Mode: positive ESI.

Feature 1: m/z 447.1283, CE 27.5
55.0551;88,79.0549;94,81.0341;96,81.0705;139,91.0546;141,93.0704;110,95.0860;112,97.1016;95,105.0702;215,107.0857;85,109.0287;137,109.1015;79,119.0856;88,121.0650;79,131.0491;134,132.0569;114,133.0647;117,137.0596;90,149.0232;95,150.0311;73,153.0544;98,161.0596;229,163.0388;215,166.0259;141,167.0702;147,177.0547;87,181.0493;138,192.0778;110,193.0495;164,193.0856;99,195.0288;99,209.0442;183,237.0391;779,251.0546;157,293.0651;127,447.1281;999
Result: Ion C22H23O10+, likely [M+H]+ of C22H22O10; structure open.
Peak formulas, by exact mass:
447.1281 C22H23O10+ precursor
293.0651 C14H13O7+
251.0546 C12H11O6+
237.0391 C11H9O6+
209.0442 C10H9O5+
195.0288 C9H7O5+
193.0856 C11H13O3+
193.0495 C10H9O4+
192.0778 C11H12O3+•
181.0493 C9H9O4+
177.0547 C10H9O3+
167.0702 C9H11O3+
166.0259 C8H6O4+•
163.0388 C9H7O3+
161.0596 C10H9O2+
153.0544 C8H9O3+
149.0232 C8H5O3+
137.0596 C8H9O2+
133.0647 C9H9O+
132.0569 C9H8O+•
131.0491 C9H7O+
121.0650 C8H9O+
119.0856 C9H11+
109.1015 C8H13+
109.0287 C6H5O2+
107.0857 C8H11+
105.0702 C8H9+
97.1016 C7H13+
95.0860 C7H11+
93.0704 C7H9+
91.0546 C7H7+
81.0705 C6H9+
81.0341 C5H5O+
79.0549 C6H7+
55.0551 C4H7+

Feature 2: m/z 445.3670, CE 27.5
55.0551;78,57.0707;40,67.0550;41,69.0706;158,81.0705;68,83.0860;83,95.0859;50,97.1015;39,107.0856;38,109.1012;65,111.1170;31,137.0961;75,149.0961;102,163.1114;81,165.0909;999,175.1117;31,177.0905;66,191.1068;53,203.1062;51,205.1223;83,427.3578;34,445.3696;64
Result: Level 3: related to the [M+H]+ ion of alpha-TOCHOPHERYL ACETATE, CC(=O)Oc1c(C)c(C)c2c(c1C)CCC(C)(CCCC(C)CCCC(C)CCCC(C)C)O2, with -C2H4 (-28.0313 Da). Likely C29H48O3, observed as [M+H]+. The link is tentative. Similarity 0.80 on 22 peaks.
Peak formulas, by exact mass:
445.3696 C29H49O3+ precursor
165.0909 C10H13O2+
149.0961 C10H13O+
137.0961 C9H13O+
109.1012 C8H13+
107.0856 C8H11+
97.1015 C7H13+
95.0859 C7H11+
83.0860 C6H11+
81.0705 C6H9+
69.0706 C5H9+
67.0550 C5H7+
57.0707 C4H9+
55.0551 C4H7+

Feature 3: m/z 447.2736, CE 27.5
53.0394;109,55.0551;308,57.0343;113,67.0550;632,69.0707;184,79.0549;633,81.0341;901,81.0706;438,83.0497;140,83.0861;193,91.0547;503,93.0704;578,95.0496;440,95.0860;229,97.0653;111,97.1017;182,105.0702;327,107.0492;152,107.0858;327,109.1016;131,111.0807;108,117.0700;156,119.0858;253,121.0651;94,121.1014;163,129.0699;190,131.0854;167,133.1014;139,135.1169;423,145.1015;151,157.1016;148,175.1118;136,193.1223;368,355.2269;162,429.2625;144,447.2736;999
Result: Composition C26H39O6+; not identified further.
Peak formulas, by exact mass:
447.2736 C26H39O6+ precursor
429.2625 C26H37O5+
355.2269 C23H31O3+
193.1223 C12H17O2+
175.1118 C12H15O+
157.1016 C12H13+
145.1015 C11H13+
135.1169 C10H15+
133.1014 C10H13+
131.0854 C10H11+
129.0699 C10H9+
121.1014 C9H13+
121.0651 C8H9O+
119.0858 C9H11+
117.0700 C9H9+
111.0807 C7H11O+
109.1016 C8H13+
107.0858 C8H11+
107.0492 C7H7O+
105.0702 C8H9+
97.1017 C7H13+
97.0653 C6H9O+
95.0860 C7H11+
95.0496 C6H7O+
93.0704 C7H9+
91.0547 C7H7+
83.0861 C6H11+
83.0497 C5H7O+
81.0706 C6H9+
81.0341 C5H5O+
79.0549 C6H7+
69.0707 C5H9+
67.0550 C5H7+
57.0343 C3H5O+
55.0551 C4H7+
53.0394 C4H5+

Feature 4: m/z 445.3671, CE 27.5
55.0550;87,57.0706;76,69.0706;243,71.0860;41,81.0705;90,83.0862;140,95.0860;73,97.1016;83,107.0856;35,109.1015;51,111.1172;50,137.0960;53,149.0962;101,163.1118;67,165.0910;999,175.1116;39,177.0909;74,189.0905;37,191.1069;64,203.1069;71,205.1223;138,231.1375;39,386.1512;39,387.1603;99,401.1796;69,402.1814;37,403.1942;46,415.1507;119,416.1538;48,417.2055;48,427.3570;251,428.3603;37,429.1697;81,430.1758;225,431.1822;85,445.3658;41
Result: Composition C29H49O3+; not identified further.
Peak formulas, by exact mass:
445.3658 C29H49O3+ precursor
427.3570 C29H47O2+
205.1223 C13H17O2+
203.1069 C13H15O2+
191.1069 C12H15O2+
177.0909 C11H13O2+
165.0910 C10H13O2+
163.1118 C11H15O+
149.0962 C10H13O+
137.0960 C9H13O+
111.1172 C8H15+
109.1015 C8H13+
97.1016 C7H13+
95.0860 C7H11+
83.0862 C6H11+
81.0705 C6H9+
71.0860 C5H11+
69.0706 C5H9+
57.0706 C4H9+
55.0550 C4H7+

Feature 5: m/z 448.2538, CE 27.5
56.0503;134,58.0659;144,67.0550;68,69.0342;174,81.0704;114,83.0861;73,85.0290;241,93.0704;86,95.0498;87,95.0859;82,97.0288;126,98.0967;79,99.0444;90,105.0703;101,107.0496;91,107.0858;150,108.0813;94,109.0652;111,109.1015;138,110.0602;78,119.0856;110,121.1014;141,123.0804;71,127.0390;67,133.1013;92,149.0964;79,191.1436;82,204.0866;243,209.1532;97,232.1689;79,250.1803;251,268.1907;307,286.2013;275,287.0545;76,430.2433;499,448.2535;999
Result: Tentative composition C21H38NO9+.
Peak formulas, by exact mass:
448.2535 C21H38NO9+ precursor
430.2433 C21H36NO8+
286.2013 C15H28NO4+
268.1907 C15H26NO3+
250.1803 C15H24NO2+
232.1689 C15H22NO+
209.1532 C13H21O2+
204.0866 C8H14NO5+
191.1436 C13H19O+
149.0964 C10H13O+
133.1013 C10H13+
127.0390 C6H7O3+
123.0804 C8H11O+
121.1014 C9H13+
119.0856 C9H11+
110.0602 C6H8NO+
109.1015 C8H13+
109.0652 C7H9O+
108.0813 C7H10N+
107.0858 C8H11+
107.0496 C7H7O+
105.0703 C8H9+
99.0444 C5H7O2+
98.0967 C6H12N+
97.0288 C5H5O2+
95.0859 C7H11+
95.0498 C6H7O+
93.0704 C7H9+
85.0290 C4H5O2+
83.0861 C6H11+
81.0704 C6H9+
69.0342 C4H5O+
67.0550 C5H7+
58.0659 C3H8N+
56.0503 C3H6N+

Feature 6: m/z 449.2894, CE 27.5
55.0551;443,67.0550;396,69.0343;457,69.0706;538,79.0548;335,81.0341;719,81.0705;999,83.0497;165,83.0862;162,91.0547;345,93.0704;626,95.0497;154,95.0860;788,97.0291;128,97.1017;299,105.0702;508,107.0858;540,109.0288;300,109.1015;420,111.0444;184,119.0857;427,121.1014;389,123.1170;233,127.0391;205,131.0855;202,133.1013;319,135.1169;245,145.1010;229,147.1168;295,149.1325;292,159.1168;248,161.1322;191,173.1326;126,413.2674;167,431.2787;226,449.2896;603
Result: Composition C26H41O6+; not identified further.
Peak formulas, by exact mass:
449.2896 C26H41O6+ precursor
431.2787 C26H39O5+
173.1326 C13H17+
161.1322 C12H17+
159.1168 C12H15+
149.1325 C11H17+
147.1168 C11H15+
145.1010 C11H13+
135.1169 C10H15+
133.1013 C10H13+
131.0855 C10H11+
127.0391 C6H7O3+
123.1170 C9H15+
121.1014 C9H13+
119.0857 C9H11+
111.0444 C6H7O2+
109.1015 C8H13+
109.0288 C6H5O2+
107.0858 C8H11+
105.0702 C8H9+
97.1017 C7H13+
97.0291 C5H5O2+
95.0860 C7H11+
95.0497 C6H7O+
93.0704 C7H9+
91.0547 C7H7+
83.0862 C6H11+
83.0497 C5H7O+
81.0705 C6H9+
81.0341 C5H5O+
79.0548 C6H7+
69.0706 C5H9+
69.0343 C4H5O+
67.0550 C5H7+
55.0551 C4H7+

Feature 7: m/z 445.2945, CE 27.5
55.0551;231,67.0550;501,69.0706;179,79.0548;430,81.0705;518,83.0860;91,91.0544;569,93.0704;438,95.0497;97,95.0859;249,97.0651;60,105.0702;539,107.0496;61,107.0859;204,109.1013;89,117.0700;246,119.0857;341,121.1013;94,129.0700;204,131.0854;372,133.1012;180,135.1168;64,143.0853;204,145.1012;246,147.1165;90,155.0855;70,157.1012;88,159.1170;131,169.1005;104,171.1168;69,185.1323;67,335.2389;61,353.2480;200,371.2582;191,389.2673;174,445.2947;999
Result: Composition C27H41O5+; not identified further.
Peak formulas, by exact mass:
445.2947 C27H41O5+ precursor
371.2582 C24H35O3+
353.2480 C24H33O2+
185.1323 C14H17+
171.1168 C13H15+
169.1005 C13H13+
159.1170 C12H15+
157.1012 C12H13+
155.0855 C12H11+
147.1165 C11H15+
145.1012 C11H13+
143.0853 C11H11+
135.1168 C10H15+
133.1012 C10H13+
131.0854 C10H11+
129.0700 C10H9+
121.1013 C9H13+
119.0857 C9H11+
117.0700 C9H9+
109.1013 C8H13+
107.0859 C8H11+
107.0496 C7H7O+
105.0702 C8H9+
97.0651 C6H9O+
95.0859 C7H11+
95.0497 C6H7O+
93.0704 C7H9+
91.0544 C7H7+
83.0860 C6H11+
81.0705 C6H9+
79.0548 C6H7+
69.0706 C5H9+
67.0550 C5H7+
55.0551 C4H7+

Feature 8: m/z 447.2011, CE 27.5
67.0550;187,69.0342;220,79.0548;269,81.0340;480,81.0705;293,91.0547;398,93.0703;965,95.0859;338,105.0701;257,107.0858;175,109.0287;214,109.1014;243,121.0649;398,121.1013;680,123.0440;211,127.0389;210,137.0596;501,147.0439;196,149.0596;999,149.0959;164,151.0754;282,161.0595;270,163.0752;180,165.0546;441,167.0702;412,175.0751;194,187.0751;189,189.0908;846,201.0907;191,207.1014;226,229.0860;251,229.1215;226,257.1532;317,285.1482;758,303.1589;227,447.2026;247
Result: Composition C24H31O8+; not identified further.
Peak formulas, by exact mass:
447.2026 C24H31O8+ precursor
303.1589 C18H23O4+
285.1482 C18H21O3+
257.1532 C17H21O2+
229.1215 C15H17O2+
229.0860 C14H13O3+
207.1014 C12H15O3+
201.0907 C13H13O2+
189.0908 C12H13O2+
187.0751 C12H11O2+
175.0751 C11H11O2+
167.0702 C9H11O3+
165.0546 C9H9O3+
163.0752 C10H11O2+
161.0595 C10H9O2+
151.0754 C9H11O2+
149.0959 C10H13O+
149.0596 C9H9O2+
147.0439 C9H7O2+
137.0596 C8H9O2+
127.0389 C6H7O3+
123.0440 C7H7O2+
121.1013 C9H13+
121.0649 C8H9O+
109.1014 C8H13+
109.0287 C6H5O2+
107.0858 C8H11+
105.0701 C8H9+
95.0859 C7H11+
93.0703 C7H9+
91.0547 C7H7+
81.0705 C6H9+
81.0340 C5H5O+
79.0548 C6H7+
69.0342 C4H5O+
67.0550 C5H7+

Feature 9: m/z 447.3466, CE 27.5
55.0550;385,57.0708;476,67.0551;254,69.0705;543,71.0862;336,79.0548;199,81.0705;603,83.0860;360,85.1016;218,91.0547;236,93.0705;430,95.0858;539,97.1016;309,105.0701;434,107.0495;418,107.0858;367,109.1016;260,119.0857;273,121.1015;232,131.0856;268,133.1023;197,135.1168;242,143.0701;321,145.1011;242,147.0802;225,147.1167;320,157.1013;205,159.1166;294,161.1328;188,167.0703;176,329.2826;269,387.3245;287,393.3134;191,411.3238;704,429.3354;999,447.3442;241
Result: Composition C28H47O4+; not identified further.
Peak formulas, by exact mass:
447.3442 C28H47O4+ precursor
429.3354 C28H45O3+
167.0703 C9H11O3+
161.1328 C12H17+
159.1166 C12H15+
157.1013 C12H13+
147.1167 C11H15+
147.0802 C10H11O+
145.1011 C11H13+
143.0701 C7H11O3+
135.1168 C10H15+
133.1023 C10H13+
131.0856 C10H11+
121.1015 C9H13+
119.0857 C9H11+
109.1016 C8H13+
107.0858 C8H11+
107.0495 C7H7O+
105.0701 C8H9+
97.1016 C7H13+
95.0858 C7H11+
93.0705 C7H9+
91.0547 C7H7+
85.1016 C6H13+
83.0860 C6H11+
81.0705 C6H9+
79.0548 C6H7+
71.0862 C5H11+
69.0705 C5H9+
67.0551 C5H7+
57.0708 C4H9+
55.0550 C4H7+

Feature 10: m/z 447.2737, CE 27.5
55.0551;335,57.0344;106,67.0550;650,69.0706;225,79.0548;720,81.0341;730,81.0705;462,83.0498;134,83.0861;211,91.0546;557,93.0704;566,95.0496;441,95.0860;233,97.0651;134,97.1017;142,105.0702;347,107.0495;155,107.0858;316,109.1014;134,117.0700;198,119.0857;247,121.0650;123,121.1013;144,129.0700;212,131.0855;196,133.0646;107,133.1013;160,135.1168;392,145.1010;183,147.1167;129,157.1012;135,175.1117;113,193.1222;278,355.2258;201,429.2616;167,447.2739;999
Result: Composition C26H39O6+; not identified further.
Peak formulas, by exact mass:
447.2739 C26H39O6+ precursor
193.1222 C12H17O2+
175.1117 C12H15O+
157.1012 C12H13+
147.1167 C11H15+
145.1010 C11H13+
135.1168 C10H15+
133.1013 C10H13+
133.0646 C9H9O+
131.0855 C10H11+
129.0700 C10H9+
121.1013 C9H13+
121.0650 C8H9O+
119.0857 C9H11+
117.0700 C9H9+
109.1014 C8H13+
107.0858 C8H11+
107.0495 C7H7O+
105.0702 C8H9+
97.1017 C7H13+
97.0651 C6H9O+
95.0860 C7H11+
95.0496 C6H7O+
93.0704 C7H9+
91.0546 C7H7+
83.0861 C6H11+
83.0498 C5H7O+
81.0705 C6H9+
81.0341 C5H5O+
79.0548 C6H7+
69.0706 C5H9+
67.0550 C5H7+
57.0344 C3H5O+
55.0551 C4H7+

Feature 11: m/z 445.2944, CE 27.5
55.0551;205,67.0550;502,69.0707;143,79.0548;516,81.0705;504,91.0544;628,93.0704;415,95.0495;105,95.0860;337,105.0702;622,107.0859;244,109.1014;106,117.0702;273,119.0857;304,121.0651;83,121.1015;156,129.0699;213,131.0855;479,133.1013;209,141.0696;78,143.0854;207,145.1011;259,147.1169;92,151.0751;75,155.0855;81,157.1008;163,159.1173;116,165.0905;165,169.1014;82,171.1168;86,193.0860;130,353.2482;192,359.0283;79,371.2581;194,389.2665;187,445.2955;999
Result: Composition C27H41O5+; not identified further.
Peak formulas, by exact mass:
445.2955 C27H41O5+ precursor
371.2581 C24H35O3+
353.2482 C24H33O2+
193.0860 C11H13O3+
171.1168 C13H15+
169.1014 C13H13+
165.0905 C10H13O2+
159.1173 C12H15+
157.1008 C12H13+
155.0855 C12H11+
151.0751 C9H11O2+
147.1169 C11H15+
145.1011 C11H13+
143.0854 C11H11+
141.0696 C11H9+
133.1013 C10H13+
131.0855 C10H11+
129.0699 C10H9+
121.1015 C9H13+
121.0651 C8H9O+
119.0857 C9H11+
117.0702 C9H9+
109.1014 C8H13+
107.0859 C8H11+
105.0702 C8H9+
95.0860 C7H11+
95.0495 C6H7O+
93.0704 C7H9+
91.0544 C7H7+
81.0705 C6H9+
79.0548 C6H7+
69.0707 C5H9+
67.0550 C5H7+
55.0551 C4H7+

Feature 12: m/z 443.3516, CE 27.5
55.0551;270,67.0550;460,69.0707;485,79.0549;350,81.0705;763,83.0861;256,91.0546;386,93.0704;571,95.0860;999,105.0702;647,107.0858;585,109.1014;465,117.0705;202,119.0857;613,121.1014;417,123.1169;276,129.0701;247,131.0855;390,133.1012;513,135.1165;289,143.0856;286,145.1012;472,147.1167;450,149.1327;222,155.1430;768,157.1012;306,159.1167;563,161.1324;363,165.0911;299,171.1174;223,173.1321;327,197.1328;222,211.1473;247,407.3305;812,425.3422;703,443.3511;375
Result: Composition C29H47O3+; not identified further.
Peak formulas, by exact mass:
443.3511 C29H47O3+ precursor
425.3422 C29H45O2+
407.3305 C29H43O+
211.1473 C16H19+
197.1328 C15H17+
173.1321 C13H17+
171.1174 C13H15+
165.0911 C10H13O2+
161.1324 C12H17+
159.1167 C12H15+
157.1012 C12H13+
155.1430 C10H19O+
149.1327 C11H17+
147.1167 C11H15+
145.1012 C11H13+
143.0856 C11H11+
135.1165 C10H15+
133.1012 C10H13+
131.0855 C10H11+
129.0701 C10H9+
123.1169 C9H15+
121.1014 C9H13+
119.0857 C9H11+
117.0705 C9H9+
109.1014 C8H13+
107.0858 C8H11+
105.0702 C8H9+
95.0860 C7H11+
93.0704 C7H9+
91.0546 C7H7+
83.0861 C6H11+
81.0705 C6H9+
79.0549 C6H7+
69.0707 C5H9+
67.0550 C5H7+
55.0551 C4H7+

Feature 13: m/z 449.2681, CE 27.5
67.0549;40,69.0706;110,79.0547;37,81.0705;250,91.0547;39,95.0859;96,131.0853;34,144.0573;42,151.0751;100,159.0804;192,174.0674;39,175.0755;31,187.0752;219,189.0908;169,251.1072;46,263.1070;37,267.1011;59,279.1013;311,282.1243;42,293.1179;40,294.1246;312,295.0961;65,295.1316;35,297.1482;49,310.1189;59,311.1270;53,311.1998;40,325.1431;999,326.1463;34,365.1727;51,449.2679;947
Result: Tentative composition C29H37O4+.
Peak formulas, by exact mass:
449.2679 C29H37O4+ precursor
325.1431 C20H21O4+
311.1998 C21H27O2+
311.1270 C19H19O4+
297.1482 C19H21O3+
295.0961 C18H15O4+
294.1246 C19H18O3+•
293.1179 C19H17O3+
279.1013 C18H15O3+
267.1011 C17H15O3+
251.1072 C17H15O2+
189.0908 C12H13O2+
187.0752 C12H11O2+
159.0804 C11H11O+
151.0751 C9H11O2+
95.0859 C7H11+
81.0705 C6H9+
69.0706 C5H9+
67.0549 C5H7+

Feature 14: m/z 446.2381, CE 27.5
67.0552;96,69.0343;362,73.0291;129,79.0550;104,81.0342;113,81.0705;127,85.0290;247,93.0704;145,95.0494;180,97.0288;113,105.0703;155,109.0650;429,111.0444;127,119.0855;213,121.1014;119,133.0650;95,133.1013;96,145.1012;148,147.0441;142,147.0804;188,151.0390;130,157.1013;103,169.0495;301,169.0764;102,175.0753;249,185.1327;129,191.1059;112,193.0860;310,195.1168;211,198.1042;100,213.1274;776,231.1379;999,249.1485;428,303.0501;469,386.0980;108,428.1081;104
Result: Ion C21H36NO9+, likely [M+NH4]+ of C21H32O9; structure open.
Peak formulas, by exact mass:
249.1485 C15H21O3+
231.1379 C15H19O2+
213.1274 C15H17O+
198.1042 C14H14O+•
195.1168 C15H15+
193.0860 C11H13O3+
191.1059 C12H15O2+
185.1327 C14H17+
175.0753 C11H11O2+
169.0495 C8H9O4+
157.1013 C12H13+
151.0390 C8H7O3+
147.0804 C10H11O+
147.0441 C9H7O2+
145.1012 C11H13+
133.1013 C10H13+
133.0650 C9H9O+
121.1014 C9H13+
119.0855 C9H11+
111.0444 C6H7O2+
109.0650 C7H9O+
105.0703 C8H9+
97.0288 C5H5O2+
95.0494 C6H7O+
93.0704 C7H9+
85.0290 C4H5O2+
81.0705 C6H9+
81.0342 C5H5O+
79.0550 C6H7+
73.0291 C3H5O2+
69.0343 C4H5O+
67.0552 C5H7+

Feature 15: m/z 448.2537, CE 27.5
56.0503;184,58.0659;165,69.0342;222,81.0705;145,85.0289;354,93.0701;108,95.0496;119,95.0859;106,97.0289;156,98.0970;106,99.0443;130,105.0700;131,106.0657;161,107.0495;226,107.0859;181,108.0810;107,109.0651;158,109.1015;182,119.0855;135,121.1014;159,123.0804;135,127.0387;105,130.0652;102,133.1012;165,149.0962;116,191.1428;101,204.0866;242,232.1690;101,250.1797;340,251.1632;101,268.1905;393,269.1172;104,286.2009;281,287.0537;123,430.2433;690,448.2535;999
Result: Tentative composition C21H38NO9+.
Peak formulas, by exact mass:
448.2535 C21H38NO9+ precursor
430.2433 C21H36NO8+
286.2009 C15H28NO4+
268.1905 C15H26NO3+
250.1797 C15H24NO2+
232.1690 C15H22NO+
204.0866 C8H14NO5+
191.1428 C13H19O+
149.0962 C10H13O+
133.1012 C10H13+
130.0652 C9H8N+
127.0387 C6H7O3+
123.0804 C8H11O+
121.1014 C9H13+
119.0855 C9H11+
109.1015 C8H13+
109.0651 C7H9O+
108.0810 C7H10N+
107.0859 C8H11+
107.0495 C7H7O+
106.0657 C7H8N+
105.0700 C8H9+
99.0443 C5H7O2+
98.0970 C6H12N+
97.0289 C5H5O2+
95.0859 C7H11+
95.0496 C6H7O+
93.0701 C7H9+
85.0289 C4H5O2+
81.0705 C6H9+
69.0342 C4H5O+
58.0659 C3H8N+
56.0503 C3H6N+

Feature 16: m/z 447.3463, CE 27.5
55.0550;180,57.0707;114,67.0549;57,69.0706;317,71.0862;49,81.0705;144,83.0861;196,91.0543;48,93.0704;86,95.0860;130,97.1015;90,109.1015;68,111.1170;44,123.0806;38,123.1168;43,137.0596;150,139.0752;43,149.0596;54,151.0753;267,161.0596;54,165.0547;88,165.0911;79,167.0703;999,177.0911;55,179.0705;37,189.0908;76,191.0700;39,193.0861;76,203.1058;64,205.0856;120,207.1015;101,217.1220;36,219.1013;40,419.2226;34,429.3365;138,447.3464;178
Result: Composition C28H47O4+; not identified further.
Peak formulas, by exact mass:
447.3464 C28H47O4+ precursor
429.3365 C28H45O3+
219.1013 C13H15O3+
207.1015 C12H15O3+
205.0856 C12H13O3+
193.0861 C11H13O3+
189.0908 C12H13O2+
177.0911 C11H13O2+
167.0703 C9H11O3+
165.0911 C10H13O2+
165.0547 C9H9O3+
161.0596 C10H9O2+
151.0753 C9H11O2+
149.0596 C9H9O2+
139.0752 C8H11O2+
137.0596 C8H9O2+
123.1168 C9H15+
111.1170 C8H15+
109.1015 C8H13+
97.1015 C7H13+
95.0860 C7H11+
93.0704 C7H9+
91.0543 C7H7+
83.0861 C6H11+
81.0705 C6H9+
71.0862 C5H11+
69.0706 C5H9+
67.0549 C5H7+
57.0707 C4H9+
55.0550 C4H7+

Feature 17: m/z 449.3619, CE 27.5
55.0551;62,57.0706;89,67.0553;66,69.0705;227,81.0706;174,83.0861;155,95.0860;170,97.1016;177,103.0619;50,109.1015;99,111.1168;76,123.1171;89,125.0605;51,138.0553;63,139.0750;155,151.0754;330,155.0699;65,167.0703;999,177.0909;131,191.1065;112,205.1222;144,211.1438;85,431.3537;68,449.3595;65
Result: Composition C28H49O4+; not identified further. Class: Prenol lipids.
Peak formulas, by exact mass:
449.3595 C28H49O4+ precursor
431.3537 C28H47O3+
205.1222 C13H17O2+
191.1065 C12H15O2+
177.0909 C11H13O2+
167.0703 C9H11O3+
155.0699 C8H11O3+
151.0754 C9H11O2+
139.0750 C8H11O2+
125.0605 C7H9O2+
123.1171 C9H15+
111.1168 C8H15+
109.1015 C8H13+
97.1016 C7H13+
95.0860 C7H11+
83.0861 C6H11+
81.0706 C6H9+
69.0705 C5H9+
67.0553 C5H7+
57.0706 C4H9+
55.0551 C4H7+

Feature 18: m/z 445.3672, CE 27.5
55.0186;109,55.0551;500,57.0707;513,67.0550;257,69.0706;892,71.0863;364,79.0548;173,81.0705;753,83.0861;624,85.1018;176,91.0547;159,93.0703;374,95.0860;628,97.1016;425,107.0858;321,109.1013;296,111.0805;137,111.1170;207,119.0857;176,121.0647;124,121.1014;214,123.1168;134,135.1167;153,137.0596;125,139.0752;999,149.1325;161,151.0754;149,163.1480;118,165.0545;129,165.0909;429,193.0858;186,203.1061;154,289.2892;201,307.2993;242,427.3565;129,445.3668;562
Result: Composition C29H49O3+; not identified further.
Peak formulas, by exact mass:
445.3668 C29H49O3+ precursor
427.3565 C29H47O2+
307.2993 C21H39O+
289.2892 C21H37+
203.1061 C13H15O2+
193.0858 C11H13O3+
165.0909 C10H13O2+
165.0545 C9H9O3+
163.1480 C12H19+
151.0754 C9H11O2+
149.1325 C11H17+
139.0752 C8H11O2+
137.0596 C8H9O2+
135.1167 C10H15+
123.1168 C9H15+
121.1014 C9H13+
121.0647 C8H9O+
119.0857 C9H11+
111.1170 C8H15+
111.0805 C7H11O+
109.1013 C8H13+
107.0858 C8H11+
97.1016 C7H13+
95.0860 C7H11+
93.0703 C7H9+
91.0547 C7H7+
85.1018 C6H13+
83.0861 C6H11+
81.0705 C6H9+
79.0548 C6H7+
71.0863 C5H11+
69.0706 C5H9+
67.0550 C5H7+
57.0707 C4H9+
55.0551 C4H7+
55.0186 C3H3O+
Possible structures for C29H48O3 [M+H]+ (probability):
Cc1c(C)c2c(c(C=O)c1O)CCC(C)(CCCC(C)CCCC(C)CCCC(C)C)O2: 0.08
CC(=CCC1=C(C)C(=O)C2(C)OC2(C)C1=O)CCCC(C)CCCC(C)CCCC(C)C: 0.04
other: 0.88

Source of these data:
Organism listed for the study: Cinnamomum camphora
Mass spectrometer: Q Exactive
Title: Reference metabolome of Cinnamomum camphora, several tissues, redundant spectra removed
